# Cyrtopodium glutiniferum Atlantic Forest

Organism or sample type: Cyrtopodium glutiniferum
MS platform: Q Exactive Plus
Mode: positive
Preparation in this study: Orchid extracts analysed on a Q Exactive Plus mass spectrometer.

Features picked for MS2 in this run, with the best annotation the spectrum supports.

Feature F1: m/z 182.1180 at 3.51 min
over 33%: 164.1075 [C10H14NO+ loss of H2O]	182.1181 [C10H16NO2+ (precursor)]	122.0606 [C7H8NO+ loss of C3H8O]
8 to 33%: 165.1110	94.0657 [C6H8N+ loss of C4H8O2]	113.9642
up to 8%: 147.0808 [C10H11O+ loss of H2O + NH3]	131.9749	69.0344 [C4H5O+]	146.0970 [C10H12N+ loss of 2 H2O]
ID: C10H16NO2+; most likely C10H15NO2 as [M+H]+. No structure assigned. Confidence 0.92.

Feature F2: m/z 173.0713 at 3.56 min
over 33%: 173.0715 [C10H9N2O+ (precursor)]
8 to 33%: 133.0527 [C8H7NO+•]	156.0686 [C10H8N2+•]	155.0607 [C10H7N2+ loss of H2O]
up to 8%: 146.0605 [C9H8NO+ loss of HCN]	161.0476	105.0580 [C7H7N+•]	134.0565	128.0712	157.0718
ID: C10H9N2O+; most likely C10H8N2O as [M+H]+. No structure assigned. Confidence 0.95.

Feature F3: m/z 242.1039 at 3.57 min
over 33%: 136.0622 [C5H6N5+]	107.0498 [C7H7O+]
8 to 33%: 242.1044 [C12H12N5O+ (precursor)]
up to 8%: 137.0668	108.0532	148.0621
ID: C12H12N5O+; most likely C12H11N5O as [M+H]+. No structure assigned. Class: Imidazopyrimidines. Confidence 0.98.

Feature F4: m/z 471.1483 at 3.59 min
over 33%: 471.1490 [C19H28NaO12+ (precursor)]	309.0955 [C13H18NaO7+]
up to 8%: 310.0998	145.0266 [C7H6NaO2+]	253.0152	155.9905
ID: C19H28NaO12+; most likely C19H28O12 as [M+Na]+. No structure assigned. Class: Organooxygen compounds. Confidence 0.99.

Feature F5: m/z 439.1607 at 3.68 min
over 33%: 107.0498 [C7H7O+]
8 to 33%: 171.0662 [C8H11O4+]	139.0392 [C7H7O3+]	108.0530
up to 8%: 169.8988	271.9276	175.1421	166.8575
ID: C21H27O10+; most likely C21H26O10 as [M+H]+. No structure assigned. Confidence 0.90.

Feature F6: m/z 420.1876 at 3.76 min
over 33%: 137.0601 [C8H9O2+]	107.0498 [C7H7O+]	153.0663	223.0967	241.1080 [C12H17O5+]	205.0865 [C12H13O3+]	163.0759 [C10H11O2+]
8 to 33%: 131.0497 [C9H7O+]	177.0915 [C11H13O2+]	161.0601 [C10H9O2+]
ID: Composition C18H30NO10+; not identified further. Confidence 1.00.

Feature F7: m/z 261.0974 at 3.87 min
over 33%: 85.0292 [C4H5O2+]
8 to 33%: 159.0657 [C7H11O4+]	113.0238 [C5H5O3+]	261.0963 [C11H17O7+ (precursor)]	149.0235 [C8H5O3+]	229.0709 [C10H13O6+ loss of CH4O]	145.0497 [C6H9O4+]	103.0395 [C4H7O3+]
up to 8%: 216.1030	209.0339
ID: Composition C11H17O7+; not identified further. Confidence 0.99.

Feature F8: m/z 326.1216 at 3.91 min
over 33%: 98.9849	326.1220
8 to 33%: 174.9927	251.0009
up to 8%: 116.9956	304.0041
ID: Composition C13H21NNaO7+; not identified further. Another ion of the same compound would help confirm this. Confidence 0.97.

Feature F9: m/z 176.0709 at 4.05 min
over 33%: 176.0707 [C10H10NO2+ (precursor)]	145.0289 [C9H5O2+ loss of CH5N]	149.0238
8 to 33%: 81.0342 [C5H5O+ loss of C5H5NO]	62.0610	80.0503 [C5H6N+ loss of C5H4O2]	117.0342 [C8H5O+ loss of C2H5NO]	98.9850	158.0818	146.9617
ID: Composition C10H10NO2+; not identified further. Confidence 0.98.

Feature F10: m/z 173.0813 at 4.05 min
over 33%: 101.0240 [C4H5O3+ loss of C4H8O]	73.0656 [C4H9O+]	137.0604 [C8H9O2+ loss of 2 H2O]
8 to 33%: 109.0654 [C7H9O+ loss of CH2O2 + H2O]	111.0445 [C6H7O2+ loss of C2H6O2]	128.0711	81.0706 [C6H9+ loss of C2H4O4]	73.0292 [C3H5O2+]	173.0811 [C8H13O4+ (precursor)]	87.0447 [C4H7O2+ loss of C4H6O2]
ID: Composition C8H13O4+; not identified further. Confidence 1.00.

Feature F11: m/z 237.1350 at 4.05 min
over 33%: 177.1028 [C10H13N2O+ loss of CH4N2O]	237.1366 [C11H17N4O2+ (precursor)]	178.0867 [C10H12NO2+ loss of CH5N3]	150.0554 [C8H8NO2+ loss of C3H9N3]
8 to 33%: 202.0986 [C11H12N3O+ loss of H2O + NH3]	140.0345 [C4H4N4O2+•]	220.1092 [C11H14N3O2+ loss of NH3]	178.1055	112.0399 [C5H6NO2+]	179.0901
ID: Composition C11H17N4O2+; not identified further. Confidence 0.98.

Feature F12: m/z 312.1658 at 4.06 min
over 33%: 85.0292 [C4H5O2+]	145.0502 [C6H9O4+]	116.0712	127.0397 [C6H7O3+]
8 to 33%: 97.0293 [C5H5O2+]	87.0810 [C5H11O+]	69.0344 [C4H5O+]	98.0607	205.0712	81.0343 [C5H5O+]
ID: Composition C12H26NO8+; not identified further. Confidence 1.00.

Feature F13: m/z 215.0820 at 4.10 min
over 33%: 215.0827 [C12H11N2O2+ (precursor)]	81.0343 [C5H5O+]
8 to 33%: 137.0714	80.0502 [C5H6N+]	113.0602	188.0718 [C11H10NO2+ loss of HCN]	104.0714	186.0792 [C11H10N2O+•]	198.1150	74.0973
ID: Composition C12H11N2O2+; not identified further. Confidence 0.99.

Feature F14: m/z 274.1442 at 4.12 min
over 33%: 107.0499 [C7H7O+]
8 to 33%: 62.0610 [C2H8NO+]	168.1024 [C9H14NO2+]	169.0976	133.0654 [C9H9O+]
up to 8%: 108.0531	98.0605 [C5H8NO+]	274.1416	169.0135	215.0381
ID: C16H20NO3+; most likely C16H19NO3 as [M+H]+. No structure assigned. Confidence 0.97.
Possible structures for C16H19NO3 [M+H]+ (probability): OCCN(Cc1ccccc1O)Cc1ccccc1O (0.32); other (0.68)

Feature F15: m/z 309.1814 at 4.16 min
over 33%: 86.0972 [C5H12N+]	107.0498 [C7H7O+]	203.1396 [C9H19N2O3+]
8 to 33%: 147.0445 [C9H7O2+]	309.1808 [C16H25N2O4+ (precursor)]
up to 8%: 127.0393 [C6H7O3+]	204.1432	87.1004	108.0530	69.0341
ID: C16H25N2O4+; most likely C16H24N2O4 as [M+H]+. No structure assigned. Class: Carboxylic acids and derivatives. Confidence 0.88.

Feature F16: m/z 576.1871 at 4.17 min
over 33%: 107.0497 [C7H7O+]	274.0930 [C11H16NO7+]	208.0612 [C10H10NO4+]	97.0290 [C5H5O2+]	576.1823 [C23H34N3O12S+ (precursor)]	238.0705 [C15H12NS+]	558.1744	130.0505 [C5H8NO3+]	162.0227 [C5H8NO3S+]
8 to 33%: 492.1424 [C19H28N2O11S+•]
ID: C23H34N3O12S+; most likely C23H33N3O12S as [M+H]+. No structure assigned. Class: Carboxylic acids and derivatives. Confidence 0.97.

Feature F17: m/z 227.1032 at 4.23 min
over 33%: 167.0708 [C9H11O3+ loss of CH4N2O]	105.0706 [C8H9+]
8 to 33%: 100.1128	114.9619	210.1132	153.0551 [C8H9O3+ loss of C2H6N2O]	96.0453 [C5H6NO+]	168.0779	209.1675	96.0816 [C6H10N+]
ID: C10H15N2O4+; most likely C10H14N2O4 as [M+H]+. No structure assigned. Confidence 1.00.
Possible structures for C10H14N2O4 [M+H]+ (probability): Carbidopa, CC(Cc1ccc(O)c(O)c1)(NN)C(=O)O (0.44); Proxibarbal, C=CCC1(CC(C)O)C(=O)NC(=O)NC1=O (0.08); 5-amino-2-(furan-2-ylmethylamino)-5-oxopentanoic acid, NC(=O)CCC(NCc1ccco1)C(=O)O (0.03); other (0.45)

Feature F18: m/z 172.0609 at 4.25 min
over 33%: 126.0556 [C6H8NO2+ loss of CH2O2]
8 to 33%: 98.0609 [C5H8NO+ loss of C2H2O3]	126.0921	154.0869	137.0601	148.9776	172.0608 [C7H10NO4+ (precursor)]	95.0613	109.0656	72.0453 [C3H6NO+]
ID: Composition C7H10NO4+; not identified further. Confidence 0.99.

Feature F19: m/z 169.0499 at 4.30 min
over 33%: 141.0551 [C7H9O3+ loss of CO]	169.0501 [C8H9O4+ (precursor)]	125.0603 [C7H9O2+ loss of CO2]
8 to 33%: 126.0317 [C6H6O3+•]	142.0585	111.0083 [C5H3O3+ loss of C3H6O]	152.0709
up to 8%: 151.0872	146.9618	128.9514
ID: C8H9O4+; most likely C8H8O4 as [M+H]+. No structure assigned. Confidence 0.90.
Possible structures for C8H8O4 [M+H]+ (probability): 2,6-Dimethoxyquinone, COC1=CC(=O)C=C(OC)C1=O (0.25); 3-methoxy-6-methylcyclohex-5-ene-1,2,4-trione, COC1C(=O)C=C(C)C(=O)C1=O (0.13); 3,5-dimethyl-4-oxopyran-2-carboxylic acid, Cc1coc(C(=O)O)c(C)c1=O (0.06); other (0.56)

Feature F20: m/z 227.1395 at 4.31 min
over 33%: 167.0707 [C9H11O3+ loss of C2H8N2]	227.1399 [C11H19N2O3+ (precursor)]	105.0706 [C8H9+]	100.1129 [C6H14N+]	191.1188 [C11H15N2O+ loss of 2 H2O]
8 to 33%: 149.1079 [C9H13N2+ loss of C2H6O3]	209.1305 [C11H17N2O2+ loss of H2O]	163.1236 [C10H15N2+ loss of CH2O2 + H2O]	96.0453 [C5H6NO+]	210.1130 [C11H16NO3+ loss of NH3]
ID: C11H19N2O3+; most likely C11H18N2O3 as [M+H]+. No structure assigned. Confidence 0.82.

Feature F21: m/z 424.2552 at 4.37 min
over 33%: 209.1541 [C13H21O2+]	381.1165
8 to 33%: 339.1066	227.1651 [C13H23O3+]	173.1328 [C13H17+]	167.1431 [C11H19O+]	191.1433 [C13H19O+]	133.1013 [C10H13+]	210.1564
up to 8%: 109.1017 [C8H13+]
ID: C19H38NO9+; most likely C19H34O9 as [M+NH4]+. No structure assigned. Confidence 0.99.

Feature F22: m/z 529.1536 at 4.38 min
over 33%: 529.1538 [C21H30NaO14+ (precursor)]
8 to 33%: 367.1008 [C15H20NaO9+]	161.0215 [C7H6NaO3+]	325.0903 [C13H18NaO8+]
up to 8%: 366.0930 [C15H19NaO9+•]	272.2206	227.0531 [C8H12NaO6+]	298.2160	148.0014
ID: C21H30NaO14+; most likely C21H30O14 as [M+Na]+. No structure assigned. Class: Organooxygen compounds. Confidence 0.98.

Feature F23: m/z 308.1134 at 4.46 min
over 33%: 220.0976 [C12H14NO3+ loss of C3H4O3]	266.1039 [C13H16NO5+ loss of C2H2O]	147.0444 [C9H7O2+]	107.0498 [C7H7O+]	86.0973 [C5H12N+]
8 to 33%: 308.1133 [C15H18NO6+ (precursor)]	134.0607 [C8H8NO+]	203.1392	221.1007	87.0447 [C4H7O2+]
ID: Composition C15H18NO6+; not identified further. Confidence 0.92.

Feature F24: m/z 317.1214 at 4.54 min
over 33%: 317.1208 [C12H22NaO8+ (precursor)]	121.0654 [C8H9O+]
8 to 33%: 299.1040	156.1023	85.0291 [C4H5O2+]
up to 8%: 155.0685 [C6H12NaO3+]	300.1077	185.0439 [C6H10NaO5+]	239.0824	227.0819
ID: C12H22NaO8+; most likely C12H22O8 as [M+Na]+. No structure assigned. Another ion of the same compound would help confirm this. Confidence 0.92.

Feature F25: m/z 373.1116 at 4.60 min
over 33%: 373.1111 [C14H22NaO10+ (precursor)]
8 to 33%: 329.1221 [C13H22NaO8+ loss of CO2]	287.1113 [C11H20NaO7+ loss of C3H2O3]
up to 8%: 98.9849	330.1248	107.0498 [C7H7O+]	355.1527	116.0709	329.0056	125.0575 [C5H10NaO2+]
ID: C14H22NaO10+; most likely C14H22O10 as [M+Na]+. No structure assigned. Confidence 0.91.

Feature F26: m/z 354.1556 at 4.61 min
over 33%: 354.1561 [C17H24NO7+ (precursor)]	70.0660 [C4H8N+]
8 to 33%: 103.0760 [C5H11O2+]	97.0892	112.0763 [C6H10NO+]
up to 8%: 336.1454 [C17H22NO6+ loss of H2O]	98.0971 [C6H12N+]	107.0499 [C7H7O+]	59.0499 [C3H7O+]	180.1031 [C10H14NO2+]
ID: Composition C17H24NO7+; not identified further. Confidence 0.93.

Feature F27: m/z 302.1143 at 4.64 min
over 33%: 302.1142 [C15H16N3O4+ (precursor)]	285.0885 [C15H13N2O4+ loss of NH3]	107.0500 [C7H7O+]
8 to 33%: 157.0614 [C6H9N2O3+]	84.0452 [C4H6NO+]	146.0610 [C9H8NO+]	158.0603 [C10H8NO+]	231.0763	160.0762 [C10H10NO+]	185.0715 [C11H9N2O+]
ID: Composition C15H16N3O4+; not identified further. Confidence 0.99.

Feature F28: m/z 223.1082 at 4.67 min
over 33%: 93.0707 [C7H9+]	165.0552 [C9H9O3+ loss of C2H6N2]	121.0654 [C8H9O+]
8 to 33%: 79.0551 [C6H7+]	58.0661 [C3H8N+]	223.1087 [C11H15N2O3+ (precursor)]	206.0815 [C11H12NO3+ loss of NH3]	178.0868 [C10H12NO2+ loss of CH3NO]	91.0550 [C7H7+]	121.0291 [C7H5O2+]
ID: Composition C11H15N2O3+; not identified further. Confidence 0.98.

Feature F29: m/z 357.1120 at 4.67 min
over 33%: 107.0499 [C7H7O+]	122.0276 [C3H8NO2S+]	251.0699	84.0452 [C4H6NO+]
8 to 33%: 357.1118 [C15H21N2O6S+ (precursor)]	86.0971 [C5H12N+]	130.0504 [C5H8NO3+]	83.0609 [C4H7N2+]
up to 8%: 175.0871 [C10H11N2O+]	228.0697 [C10H14NO3S+]
ID: C15H21N2O6S+; most likely C15H20N2O6S as [M+H]+. No structure assigned. Class: Carboxylic acids and derivatives. Confidence 0.91.

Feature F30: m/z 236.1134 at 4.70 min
over 33%: 108.0451 [C6H6NO+]	159.0658 [C7H11O4+ loss of C2H7NO2]	194.0824	218.0820	177.1026	91.0550 [C7H7+]
8 to 33%: 121.0651 [C8H9O+]	208.0974	149.0600	120.0813 [C8H10N+]
ID: Composition C9H18NO6+; not identified further. Confidence 0.95.
Possible structures for C9H14O6 [M+NH4]+ (probability): triacetin, CC(=O)OCC(COC(C)=O)OC(C)=O (0.10); other (0.90)

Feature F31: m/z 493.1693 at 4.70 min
over 33%: 493.1703 [C22H30NaO11+ (precursor)]	205.0479 [C9H10NaO4+]
up to 8%: 266.0774 [C11H15NaO6+•]	206.0516	387.2717	267.0817	107.0499	137.0605	86.0970	191.0327
ID: C22H30NaO11+; most likely C22H30O11 as [M+Na]+. No structure assigned. Confidence 0.93.
Possible structures for C22H30O11 [M+Na]+ (probability): COc1cc(C(O)C(CO)Oc2c(OC)cc(C(O)C(O)CO)cc2OC)cc(OC)c1O (in silico) (0.18); other (0.82)

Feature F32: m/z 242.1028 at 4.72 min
over 33%: 242.1027 [C11H16NO5+ (precursor)]	70.0661 [C4H8N+]	81.0341 [C5H5O+]	224.0921 [C11H14NO4+ loss of H2O]	111.0444 [C6H7O2+]	225.1241
8 to 33%: 93.0373	95.0497 [C6H7O+]	107.0496 [C7H7O+]	155.0706 [C8H11O3+ loss of C3H5NO2]
ID: Composition C11H16NO5+; not identified further. Confidence 0.99.

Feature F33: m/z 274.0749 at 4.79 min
over 33%: 274.0751 [C11H16NO5S+ (precursor)]	133.0655 [C9H9O+]	150.0376 [C8H8NS+]	151.0393 [C8H7O3+]	257.0716	210.0593 [C10H12NO2S+ loss of CH2O2 + H2O]
8 to 33%: 256.0633	212.0745 [C10H14NO2S+ loss of CH2O3]	99.0559	107.0497 [C7H7O+]
ID: Best ion formula, uncertain: C11H16NO5S+. Confidence 0.65.

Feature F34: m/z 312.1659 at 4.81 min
over 33%: 85.0292 [C4H5O2+]	145.0500 [C6H9O4+]	127.0395 [C6H7O3+]
8 to 33%: 97.0292 [C5H5O2+]	69.0707 [C5H9+]	163.0606 [C6H11O5+]	69.0344 [C4H5O+]	61.0294 [C2H5O2+]	91.0399 [C3H7O3+]
up to 8%: 109.0292 [C6H5O2+]
ID: C12H26NO8+; most likely C12H22O8 as [M+NH4]+. No structure assigned. Confidence 0.98.

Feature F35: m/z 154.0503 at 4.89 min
over 33%: 140.0347 [C6H6NO3+ loss of CH2]	112.0400 [C5H6NO2+ loss of C2H2O]
8 to 33%: 136.0762	126.0555 [C6H8NO2+ loss of CO]	95.0499 [C6H7O+ loss of CHNO2]	154.0510 [C7H8NO3+ (precursor)]	141.0383	123.0447	137.0716
up to 8%: 108.0451 [C6H6NO+ loss of CH2O2]
ID: C7H8NO3+; most likely C7H7NO3 as [M+H]+. No structure assigned. Confidence 0.95.

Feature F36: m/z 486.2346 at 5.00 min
over 33%: 183.0659 [C9H11O4+]	243.0872 [C11H15O6+]
8 to 33%: 123.0447 [C7H7O2+]	155.0707 [C8H11O3+]	95.0499 [C6H7O+]	184.0691
up to 8%: 405.1558 [C21H25O8+ loss of C2H11NO2]	244.0913	70.0660	140.0476
ID: C23H36NO10+; most likely C23H32O10 as [M+NH4]+. No structure assigned. Confidence 1.00.

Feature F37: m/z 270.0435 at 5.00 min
over 33%: 224.0382 [C10H10NO3S+ loss of CH2O2]	270.0441 [C11H12NO5S+ (precursor)]	209.0146 [C9H7NO3S+•]
8 to 33%: 243.1135	196.0072 [C8H6NO3S+ loss of C3H6O2]	238.0717 [C11H12NO5+ loss of S]	225.0410	85.0292 [C4H5O2+]	126.0554 [C6H8NO2+]	252.0868
ID: C11H12NO5S+; most likely C11H11NO5S as [M+H]+. No structure assigned. Confidence 0.84.

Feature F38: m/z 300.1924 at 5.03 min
over 33%: 70.0660 [C4H8N+]
8 to 33%: 300.1936 [C14H26N3O4+ (precursor)]	169.0978 [C8H13N2O2+]	141.1025 [C7H13N2O+]	137.0605 [C8H9O2+]
up to 8%: 283.1767	89.0603	203.1396 [C9H19N2O3+ loss of C5H7NO]	71.0692	165.1028 [C9H13N2O+]
ID: C14H26N3O4+; most likely C14H25N3O4 as [M+H]+. No structure assigned. Class: Carboxylic acids and derivatives. Confidence 0.93.
Possible structures for C14H25N3O4 [M+H]+ (probability): Ala-Ile-Pro, CCC(C)C(NC(=O)C(C)N)C(=O)N1CCCC1C(=O)O (0.20); Ala-Leu-Pro, CC(C)CC(NC(=O)C(C)N)C(=O)N1CCCC1C(=O)O (0.07); other (0.73)
